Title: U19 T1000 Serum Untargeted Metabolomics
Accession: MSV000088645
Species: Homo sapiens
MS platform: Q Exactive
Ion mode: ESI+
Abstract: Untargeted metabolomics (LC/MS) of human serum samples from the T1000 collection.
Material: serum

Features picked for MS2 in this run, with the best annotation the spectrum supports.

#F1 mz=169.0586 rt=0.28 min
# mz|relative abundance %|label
151.0481|100|C5H8N2NaO2+ (loss of H2O)
124.0873|46|
152.0321|40|C5H7NNaO3+ (loss of NH3)
169.0584|14|C5H10N2NaO3+ precursor
125.1077|9|
124.1124|9|
100.1122|8|
109.0762|8|
109.0651|8|
123.0808|7|
152.0517|6|
74.9312|6|
84.9599|6|
141.0413|5|
81.0702|5|
128.0197|5|
111.0443|5|
124.0370|5|C4H7NNaO2+ (loss of CH3NO)
88.9529|4|
86.9560|4|
133.9686|4|
140.1315|4|
115.9578|3|
153.0358|3|
Assignment: Likely formula C5H10N2O3 ([M+Na]+, ion C5H10N2NaO3+).
Possible structures for C5H10N2O3 [M+Na]+ (probability): Glutamine, NC(=O)CCC(N)C(=O)O, p=0.47; not listed, p=0.53

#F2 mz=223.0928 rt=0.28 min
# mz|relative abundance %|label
61.0401|100|
104.9925|39|
144.0659|18|C6H10NO3+ (loss of CH5NO3)
97.0286|15|C5H5O2+
60.0449|13|C2H6NO+
85.0286|13|C4H5O2+
116.9925|9|C2HN2O4+
127.0393|4|
164.0296|4|
103.0504|4|
152.0345|3|
126.0553|3|
58.0656|3|
162.0763|3|
Assignment: Likely formula C7H14N2O6 ([M+H]+, ion C7H15N2O6+).
Possible structures for C7H14N2O6 [M+H]+ (probability): NC(=O)NC1OC(CO)C(O)C(O)C1O, p=0.49; not listed, p=0.51

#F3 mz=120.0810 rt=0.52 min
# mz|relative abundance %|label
120.0811|100|C8H10N+ precursor
103.0544|21|C8H7+ (loss of NH3)
93.0700|7|C7H9+ (loss of HCN)
74.0603|2|
91.0542|2|C7H7+ (loss of CH3N)
104.0578|2|
84.9599|1|
56.0500|1|C3H6N+ (loss of C5H4)
95.0493|1|
Assignment: The ion is C8H10N+.

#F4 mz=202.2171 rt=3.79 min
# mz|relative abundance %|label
202.2172|100|C12H28NO+ precursor
128.1437|60|C8H18N+ (loss of C4H10O)
125.0061|16|
167.1434|13|
145.1013|11|
57.0704|11|C4H9+
86.0966|10|C5H12N+
184.2070|9|C12H26N+ (loss of H2O)
126.1280|9|
62.0605|8|C2H8NO+
167.1064|8|
123.1174|7|
169.0863|7|
171.0199|7|
80.9479|7|
125.0966|7|
109.0648|7|
72.0811|7|C4H10N+
Assignment: The ion is C12H28NO+.

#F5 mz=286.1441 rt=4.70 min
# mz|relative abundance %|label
201.0551|100|C12H9O3+ (loss of C5H11N)
286.1443|60|C17H20NO3+ precursor
251.2007|36|
82.9451|22|
135.0444|15|C8H7O2+
90.9770|8|
69.0703|7|C5H9+
207.2398|7|
236.2005|6|
67.0547|6|C5H7+
Assignment: The ion is C17H20NO3+. Class: Benzodioxoles.

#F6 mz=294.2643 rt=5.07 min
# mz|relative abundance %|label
89.0598|100|
151.0967|64|C6H15O4+
90.9767|35|
71.0859|30|C5H11+
133.0863|25|
277.2377|21|C15H33O4+ (loss of NH3)
85.1013|19|C6H13+
158.9642|15|
57.0704|15|C4H9+
277.2169|6|
80.9480|5|
69.0702|5|C5H9+
90.0632|5|
278.2415|4|
107.0704|4|C4H11O3+
152.1000|4|
Assignment: Likely formula C15H32O4 ([M+NH4]+, ion C15H36NO4+). Class: Organooxygen compounds.
Possible structures for C15H32O4 [M+NH4]+ (probability): 2-[2-(2-nonoxyethoxy)ethoxy]ethanol, CCCCCCCCCOCCOCCOCCO, p=0.49; 2-[2-[2-(7-methyloctoxy)ethoxy]ethoxy]ethanol, CC(C)CCCCCCOCCOCCOCCO, p=0.04; 2-[2-[2-(6-methyloctoxy)ethoxy]ethoxy]ethanol, CCC(C)CCCCCOCCOCCOCCO, p=0.04; not listed, p=0.43

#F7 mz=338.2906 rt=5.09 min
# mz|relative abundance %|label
89.0598|100|
195.1232|39|C8H19O5+
321.2638|37|C17H37O5+ (loss of NH3)
133.0863|35|
71.0859|22|C5H11+
85.1014|13|C6H13+
57.0704|9|C4H9+
322.2679|8|
151.0969|8|C6H15O4+
91.8915|7|
177.1127|7|
80.9481|7|
135.0033|7|
215.2012|6|
251.1991|5|
212.8553|5|
149.0551|5|
182.0188|4|
163.8366|4|
333.8111|4|
183.0325|4|
90.9772|4|
94.1221|4|
55.8947|3|
Assignment: Likely formula C17H36O5 ([M+NH4]+, ion C17H40NO5+). Class: Organooxygen compounds.
Possible structures for C17H36O5 [M+NH4]+ (probability): 2-[2-[2-(2-nonoxyethoxy)ethoxy]ethoxy]ethanol, CCCCCCCCCOCCOCCOCCOCCO, p=0.29; 2-[2-[2-[2-(7-methyloctoxy)ethoxy]ethoxy]ethoxy]ethanol, CC(C)CCCCCCOCCOCCOCCOCCO, p=0.18; 2-[2-[2-[2-(6-methyloctoxy)ethoxy]ethoxy]ethoxy]ethanol, CCC(C)CCCCCOCCOCCOCCOCCO, p=0.09; not listed, p=0.44

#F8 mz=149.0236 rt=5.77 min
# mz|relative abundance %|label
149.0237|100|C8H5O3+ precursor
121.0287|21|C7H5O2+ (loss of CO)
105.0337|15|C7H5O+ (loss of CO2)
128.0196|10|
100.0245|7|
65.0390|4|C5H5+ (loss of C3O3)
121.0397|3|
110.0091|3|
80.9481|3|
86.9930|2|
91.8909|2|
82.0140|2|
93.0337|2|C6H5O+ (loss of C2O2)
118.0349|2|
105.0033|2|
123.9647|2|
87.0442|2|
53.9819|1|
54.0364|1|
Assignment: The ion is C8H5O3+.
